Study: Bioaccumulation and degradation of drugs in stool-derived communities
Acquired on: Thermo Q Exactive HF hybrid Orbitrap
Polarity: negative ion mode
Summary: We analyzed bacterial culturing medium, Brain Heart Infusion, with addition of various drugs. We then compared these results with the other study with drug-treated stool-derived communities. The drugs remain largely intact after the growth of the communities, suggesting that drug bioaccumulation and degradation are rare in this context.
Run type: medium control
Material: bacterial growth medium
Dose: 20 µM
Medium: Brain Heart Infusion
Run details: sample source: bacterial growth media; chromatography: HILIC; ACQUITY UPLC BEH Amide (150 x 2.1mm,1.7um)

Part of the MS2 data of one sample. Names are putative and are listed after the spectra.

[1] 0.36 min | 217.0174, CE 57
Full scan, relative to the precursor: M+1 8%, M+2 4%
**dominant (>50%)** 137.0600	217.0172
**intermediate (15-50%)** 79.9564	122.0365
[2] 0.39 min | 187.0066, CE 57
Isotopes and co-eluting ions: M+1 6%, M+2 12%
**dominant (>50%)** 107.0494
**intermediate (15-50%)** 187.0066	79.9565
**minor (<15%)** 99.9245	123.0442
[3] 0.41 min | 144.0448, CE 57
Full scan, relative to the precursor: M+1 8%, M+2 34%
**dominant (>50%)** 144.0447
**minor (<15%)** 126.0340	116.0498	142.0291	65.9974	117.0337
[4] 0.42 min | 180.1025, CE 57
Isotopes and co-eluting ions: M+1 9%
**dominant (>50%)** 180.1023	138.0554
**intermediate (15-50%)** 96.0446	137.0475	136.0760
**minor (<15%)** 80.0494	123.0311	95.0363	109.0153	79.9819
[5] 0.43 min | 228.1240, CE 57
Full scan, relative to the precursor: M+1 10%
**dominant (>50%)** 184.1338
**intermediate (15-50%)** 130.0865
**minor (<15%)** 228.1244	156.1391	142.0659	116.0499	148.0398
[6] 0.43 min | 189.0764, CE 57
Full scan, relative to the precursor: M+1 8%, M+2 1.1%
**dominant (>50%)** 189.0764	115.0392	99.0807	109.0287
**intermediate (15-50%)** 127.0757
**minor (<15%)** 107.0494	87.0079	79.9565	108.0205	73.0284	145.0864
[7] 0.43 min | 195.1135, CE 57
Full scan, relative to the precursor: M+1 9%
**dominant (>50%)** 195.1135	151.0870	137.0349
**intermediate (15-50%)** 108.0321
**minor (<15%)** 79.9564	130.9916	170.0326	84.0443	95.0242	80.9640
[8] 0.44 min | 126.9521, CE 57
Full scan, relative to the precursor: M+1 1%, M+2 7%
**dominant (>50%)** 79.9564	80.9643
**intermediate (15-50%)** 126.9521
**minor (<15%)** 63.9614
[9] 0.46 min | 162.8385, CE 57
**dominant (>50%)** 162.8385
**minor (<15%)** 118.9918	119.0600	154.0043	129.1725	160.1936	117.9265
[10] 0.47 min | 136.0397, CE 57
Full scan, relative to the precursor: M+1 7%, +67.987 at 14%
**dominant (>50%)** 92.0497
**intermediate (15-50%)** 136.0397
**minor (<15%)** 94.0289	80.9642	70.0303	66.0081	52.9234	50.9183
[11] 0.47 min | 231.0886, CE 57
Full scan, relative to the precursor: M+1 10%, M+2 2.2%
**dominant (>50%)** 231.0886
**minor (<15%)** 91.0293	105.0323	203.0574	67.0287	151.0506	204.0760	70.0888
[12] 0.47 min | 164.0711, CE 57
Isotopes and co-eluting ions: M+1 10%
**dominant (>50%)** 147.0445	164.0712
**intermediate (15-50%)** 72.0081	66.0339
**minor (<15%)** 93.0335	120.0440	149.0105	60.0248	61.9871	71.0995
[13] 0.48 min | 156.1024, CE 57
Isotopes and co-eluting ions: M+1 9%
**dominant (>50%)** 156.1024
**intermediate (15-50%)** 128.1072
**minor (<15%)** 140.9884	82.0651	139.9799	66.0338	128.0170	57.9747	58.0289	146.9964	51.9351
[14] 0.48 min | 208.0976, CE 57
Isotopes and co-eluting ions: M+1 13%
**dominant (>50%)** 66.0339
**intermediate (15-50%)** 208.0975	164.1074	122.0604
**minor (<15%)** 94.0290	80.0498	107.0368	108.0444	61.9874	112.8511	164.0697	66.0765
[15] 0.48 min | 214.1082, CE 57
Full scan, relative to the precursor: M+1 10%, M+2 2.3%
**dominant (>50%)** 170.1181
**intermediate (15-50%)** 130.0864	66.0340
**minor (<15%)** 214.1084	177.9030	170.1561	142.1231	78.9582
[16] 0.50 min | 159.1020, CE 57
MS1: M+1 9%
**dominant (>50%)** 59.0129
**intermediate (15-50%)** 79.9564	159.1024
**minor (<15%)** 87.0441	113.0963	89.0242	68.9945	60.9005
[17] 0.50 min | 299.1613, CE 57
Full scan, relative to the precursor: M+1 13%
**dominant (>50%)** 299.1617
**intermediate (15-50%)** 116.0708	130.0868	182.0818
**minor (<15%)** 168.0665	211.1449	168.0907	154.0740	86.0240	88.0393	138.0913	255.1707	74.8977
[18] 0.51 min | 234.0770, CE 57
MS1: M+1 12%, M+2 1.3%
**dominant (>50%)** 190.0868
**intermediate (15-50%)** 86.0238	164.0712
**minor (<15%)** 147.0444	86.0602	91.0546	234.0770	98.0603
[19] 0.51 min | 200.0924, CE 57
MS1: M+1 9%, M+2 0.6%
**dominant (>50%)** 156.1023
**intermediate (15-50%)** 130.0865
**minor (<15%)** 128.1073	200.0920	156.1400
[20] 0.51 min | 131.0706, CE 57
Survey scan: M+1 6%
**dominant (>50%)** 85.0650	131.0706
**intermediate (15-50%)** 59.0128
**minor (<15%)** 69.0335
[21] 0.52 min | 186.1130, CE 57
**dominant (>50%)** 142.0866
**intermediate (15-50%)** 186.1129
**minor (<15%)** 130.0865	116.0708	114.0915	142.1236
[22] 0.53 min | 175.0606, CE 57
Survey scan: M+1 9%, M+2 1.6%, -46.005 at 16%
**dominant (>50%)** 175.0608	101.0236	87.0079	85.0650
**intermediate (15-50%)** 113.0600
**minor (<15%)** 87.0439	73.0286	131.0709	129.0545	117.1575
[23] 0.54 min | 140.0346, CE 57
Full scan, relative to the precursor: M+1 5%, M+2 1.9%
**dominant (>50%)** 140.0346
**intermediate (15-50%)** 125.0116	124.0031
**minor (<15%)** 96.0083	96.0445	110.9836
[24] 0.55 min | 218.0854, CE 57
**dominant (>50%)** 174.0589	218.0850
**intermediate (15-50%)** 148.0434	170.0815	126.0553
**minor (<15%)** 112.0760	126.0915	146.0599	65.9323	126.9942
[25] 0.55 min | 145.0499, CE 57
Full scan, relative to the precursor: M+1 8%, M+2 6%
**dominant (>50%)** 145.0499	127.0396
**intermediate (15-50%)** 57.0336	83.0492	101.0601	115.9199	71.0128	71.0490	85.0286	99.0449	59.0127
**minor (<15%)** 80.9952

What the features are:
1 (217.0174): Ion C8H9O5S-, likely [M-H]- of C8H10O5S; structure open.
Structure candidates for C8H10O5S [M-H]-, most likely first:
0.39 2-methoxy-4-methylphenol sulfate, COc1cc(C)ccc1OS(=O)(=O)O
0.61 other
Assigned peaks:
137.0600 = C8H9O2- loss of SO3
217.0172 = C8H9O5S- (precursor)
2 (187.0066): Ion C7H7O4S-, likely [M-H]- of C7H8O4S; structure open.
Structure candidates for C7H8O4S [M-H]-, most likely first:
0.31 p-Cresol sulfate, Cc1ccc(OS(=O)(=O)O)cc1
0.10 (3-methylphenyl) hydrogen sulfate, Cc1cccc(OS(=O)(=O)O)c1
0.08 o-cresol sulfate, Cc1ccccc1OS(=O)(=O)O
0.51 other
Assigned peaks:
107.0494 = C7H7O- loss of SO3
187.0066 = C7H7O4S- (precursor)
3 (144.0448): Ion C9H6NO-, likely [M-H]- of C9H7NO; structure open.
Assigned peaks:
65.9974 = C3NO- loss of C6H6
116.0498 = C8H6N- loss of CO
117.0337 = C8H5O- loss of HCN
144.0447 = C9H6NO- (precursor)
4 (180.1025): Ion C10H14NO2-, likely [M-H]- of C10H15NO2; structure open.
Assigned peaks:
80.0494 = C5H6N- loss of C5H8O2
96.0446 = C5H6NO- loss of C5H8O
136.0760 = C8H10NO- loss of C2H4O
138.0554 = C7H8NO2- loss of C3H6
180.1023 = C10H14NO2- (precursor)
5 (228.1240): Ion C11H18NO4-, likely [M-H]- of C11H19NO4; structure open.
Assigned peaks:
116.0499 = C8H6N- loss of C3H12O4
130.0865 = C6H12NO2- loss of C5H6O2
142.0659 = C10H8N- loss of CH10O4
156.1391 = C9H18NO- loss of C2O3
184.1338 = C10H18NO2- loss of CO2
228.1244 = C11H18NO4- (precursor)
6 (189.0764): Ion formula C8H13O5-; adduct and structure open.
Assigned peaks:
73.0284 = C3H5O2- loss of C5H8O3
87.0079 = C3H3O3- loss of C5H10O2
99.0807 = C6H11O- loss of C2H2O4
107.0494 = C7H7O- loss of CH6O4
109.0287 = C6H5O2- loss of C2H8O3
115.0392 = C5H7O3- loss of C3H6O2
127.0757 = C7H11O2- loss of CH2O3
189.0764 = C8H13O5- (precursor)
7 (195.1135): Ion C10H15N2O2-, likely [M-H]- of C10H16N2O2; structure open.
Structure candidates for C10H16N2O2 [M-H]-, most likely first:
0.13 CC(C)Cc1ncc(C(C)O)[nH]c1=O (in silico)
0.05 CCC(C)c1ncc(C(C)O)[nH]c1=O (in silico)
0.04 CC(C)Cc1cnc(C(C)O)c(=O)[nH]1 (in silico)
0.78 other
Assigned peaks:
137.0349 = C6H5N2O2- loss of C4H10
151.0870 = C8H11N2O- loss of C2H4O
195.1135 = C10H15N2O2- (precursor)
8 (126.9521): Ion CH3O3S2-, likely [M-H]- of CH4O3S2; structure open.
Structure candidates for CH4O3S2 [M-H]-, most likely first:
0.38 sulfanylmethanesulfonic acid, O=S(=O)(O)CS
0.37 sulfosulfanylmethane, CSS(=O)(=O)O
0.25 other
Assigned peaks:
80.9643 = HO3S- loss of CH2S
126.9521 = CH3O3S2- (precursor)
9 (162.8385): Unassigned.
10 (136.0397): Ion C7H6NO2-, likely [M-H]- of C7H7NO2; structure open.
Structure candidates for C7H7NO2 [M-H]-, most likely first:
0.30 4-aminobenzoic acid, Nc1ccc(C(=O)O)cc1
0.06 3-Pyridylacetic acid, O=C(O)Cc1cccnc1
0.64 other
Assigned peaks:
70.0303 = C3H4NO- loss of C4H2O
92.0497 = C6H6N- loss of CO2
94.0289 = C5H4NO- loss of C2H2O
136.0397 = C7H6NO2- (precursor)
11 (231.0886): Best ion formula, uncertain: C11H11N4O2-.
Structure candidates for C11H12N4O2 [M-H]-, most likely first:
0.20 O=C1NC(=Cc2c[nH]cn2)C(=O)N2CCCC12 (in silico)
0.80 other
Assigned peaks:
67.0287 = C3H3N2- loss of C8H8N2O2
91.0293 = C5H3N2- loss of C6H8N2O2
151.0506 = C7H7N2O2- loss of C4H4N2
203.0574 = C9H7N4O2- loss of C2H4
204.0760 = C10H10N3O2- loss of HCN
231.0886 = C11H11N4O2- (precursor)
12 (164.0711): Ion formula C9H10NO2-; adduct and structure open.
Assigned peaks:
66.0339 = C4H4N- loss of C5H6O2
72.0081 = C2H2NO2- loss of C7H8
93.0335 = C6H5O- loss of C3H5NO
120.0440 = C7H6NO- loss of C2H4O
147.0445 = C9H7O2- loss of NH3
164.0712 = C9H10NO2- (precursor)
13 (156.1024): Ion formula C8H14NO2-; adduct and structure open.
Assigned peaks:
58.0289 = C2H4NO- loss of C6H10O
66.0338 = C4H4N- loss of C4H10O2
82.0651 = C5H8N- loss of C3H6O2
128.1072 = C7H14NO- loss of CO
156.1024 = C8H14NO2- (precursor)
14 (208.0976): Ion C11H14NO3-, likely [M-H]- of C11H15NO3; structure open.
Assigned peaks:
66.0339 = C4H4N- loss of C7H10O3
80.0498 = C5H6N- loss of C6H8O3
94.0290 = C5H4NO- loss of C6H10O2
108.0444 = C6H6NO- loss of C5H8O2
122.0604 = C7H8NO- loss of C4H6O2
164.0697 = C9H10NO2- loss of C2H4O
164.1074 = C10H14NO- loss of CO2
208.0975 = C11H14NO3- (precursor)
15 (214.1082): Ion C10H16NO4-, likely [M-H]- of C10H17NO4; structure open.
Structure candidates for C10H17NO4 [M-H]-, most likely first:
0.24 4-methyl-2-(2-oxobutanoylamino)pentanoic acid, CCC(=O)C(=O)NC(CC(C)C)C(=O)O
0.04 Dihydrokainic acid, CC(C)C1CNC(C(=O)O)C1CC(=O)O
0.04 4-methyl-2-(4-oxobutanoylamino)pentanoic acid, CC(C)CC(NC(=O)CCC=O)C(=O)O
0.03 CCC(=O)C(=O)NC(C(=O)O)C(C)CC (in silico)
0.65 other
Assigned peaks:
66.0340 = C4H4N- loss of C6H12O4
130.0864 = C6H12NO2- loss of C4H4O2
170.1181 = C9H16NO2- loss of CO2
214.1084 = C10H16NO4- (precursor)
16 (159.1020): Ion formula C8H15O3-; adduct and structure open.
Assigned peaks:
59.0129 = C2H3O2- loss of C6H12O
87.0441 = C4H7O2- loss of C4H8O
89.0242 = C3H5O3- loss of C5H10
113.0963 = C7H13O- loss of CH2O2
159.1024 = C8H15O3- (precursor)
17 (299.1613): Ion C14H23N2O5-, likely [M-H]- of C14H24N2O5; structure open.
Assigned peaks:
86.0240 = C3H4NO2-
88.0393 = C3H6NO2-
116.0708 = C5H10NO2- loss of C9H13NO3
130.0868 = C6H12NO2- loss of C8H11NO3
138.0913 = C8H12NO- loss of C6H11NO4
168.0665 = C8H10NO3- loss of C6H13NO2
182.0818 = C9H12NO3- loss of C5H11NO2
211.1449 = C11H19N2O2- loss of C3H4O3
255.1707 = C13H23N2O3- loss of CO2
299.1617 = C14H23N2O5- (precursor)
18 (234.0770): Ion C12H12NO4-, likely [M-H]- of C12H13NO4; structure open.
Structure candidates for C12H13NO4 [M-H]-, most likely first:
0.29 2-(2-oxopropanoylamino)-3-phenylpropanoic acid, CC(=O)C(=O)NC(Cc1ccccc1)C(=O)O
0.05 2-[[(2S)-oxirane-2-carbonyl]amino]-3-phenylpropanoic acid, O=C(O)C(Cc1ccccc1)NC(=O)C1CO1
0.04 2-(2-carboxyethylideneamino)-3-phenylpropanoic acid, O=C(O)CC=NC(Cc1ccccc1)C(=O)O
0.62 other
Assigned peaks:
86.0238 = C3H4NO2- loss of C9H8O2
86.0602 = C4H8NO- loss of C8H4O3
91.0546 = C7H7- loss of C5H5NO4
98.0603 = C5H8NO- loss of C7H4O3
147.0444 = C9H7O2- loss of C3H5NO2
164.0712 = C9H10NO2- loss of C3H2O2
190.0868 = C11H12NO2- loss of CO2
234.0770 = C12H12NO4- (precursor)
19 (200.0924): Ion C9H14NO4-, likely [M-H]- of C9H15NO4; structure open.
Structure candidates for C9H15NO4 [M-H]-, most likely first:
0.10 4-methyl-2-(2-oxopropanoylamino)pentanoic acid, CC(=O)C(=O)NC(CC(C)C)C(=O)O
0.90 other
Assigned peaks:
128.1073 = C7H14NO- loss of C2O3
130.0865 = C6H12NO2- loss of C3H2O2
156.1023 = C8H14NO2- loss of CO2
200.0920 = C9H14NO4- (precursor)
20 (131.0706): Ion formula C6H11O3-; adduct and structure open.
Assigned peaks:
59.0128 = C2H3O2- loss of C4H8O
69.0335 = C4H5O- loss of C2H6O2
85.0650 = C5H9O- loss of CH2O2
131.0706 = C6H11O3- (precursor)
21 (186.1130): Ion C9H16NO3-, likely [M-H]- of C9H17NO3; structure open.
Assigned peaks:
114.0915 = C6H12NO- loss of C3H4O2
116.0708 = C5H10NO2- loss of C4H6O
130.0865 = C6H12NO2- loss of C3H4O
142.0866 = C7H12NO2- loss of C2H4O
186.1129 = C9H16NO3- (precursor)
22 (175.0606): Ion formula C7H11O5-; adduct and structure open.
Assigned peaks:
73.0286 = C3H5O2- loss of C4H6O3
85.0650 = C5H9O- loss of C2H2O4
87.0079 = C3H3O3- loss of C4H8O2
87.0439 = C4H7O2- loss of C3H4O3
101.0236 = C4H5O3- loss of C3H6O2
113.0600 = C6H9O2- loss of CH2O3
131.0709 = C6H11O3- loss of CO2
175.0608 = C7H11O5- (precursor)
23 (140.0346): Ion C6H6NO3-, likely [M-H]- of C6H7NO3; structure open.
Assigned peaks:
96.0083 = C4H2NO2- loss of C2H4O
96.0445 = C5H6NO- loss of CO2
140.0346 = C6H6NO3- (precursor)
24 (218.0854): Ion C9H16NO3S-, likely [M-H]- of C9H17NO3S; structure open. Class: Carboxylic acids and derivatives.
Structure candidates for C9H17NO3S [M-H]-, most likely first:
0.44 Met-C4:0, CCCC(=O)NC(CCSC)C(=O)O
0.05 2-(2-methylpropanoylamino)-4-methylsulfanylbutanoic acid, CSCCC(NC(=O)C(C)C)C(=O)O (in silico)
0.04 CSCCC(NC(C)CC=O)C(=O)O (in silico)
0.47 other
Assigned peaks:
112.0760 = C6H10NO- loss of C3H6O2S
126.0553 = C6H8NO2- loss of C3H8OS
126.0915 = C7H12NO- loss of C2H4O2S
146.0599 = C9H8NO- loss of H8O2S
148.0434 = C5H10NO2S- loss of C4H6O
170.0815 = C8H12NO3- loss of CH4S
174.0589 = C7H12NO2S- loss of C2H4O
218.0850 = C9H16NO3S- (precursor)
25 (145.0499): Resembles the [M-H]- spectrum of 3-Hydroxyglutaric acid (O=C(O)CC(O)CC(=O)O, m/z 147.0299); the precursor differs by +CH2 -O. So [M-H]- of C6H10O4. Treat the relationship as a lead only.
Assigned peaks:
57.0336 = C3H5O- loss of C3H4O3
59.0127 = C2H3O2- loss of C4H6O2
83.0492 = C5H7O- loss of CH2O3
85.0286 = C4H5O2- loss of C2H4O2
99.0449 = C5H7O2- loss of CH2O2
101.0601 = C5H9O2- loss of CO2
127.0396 = C6H7O3- loss of H2O
145.0499 = C6H9O4- (precursor)
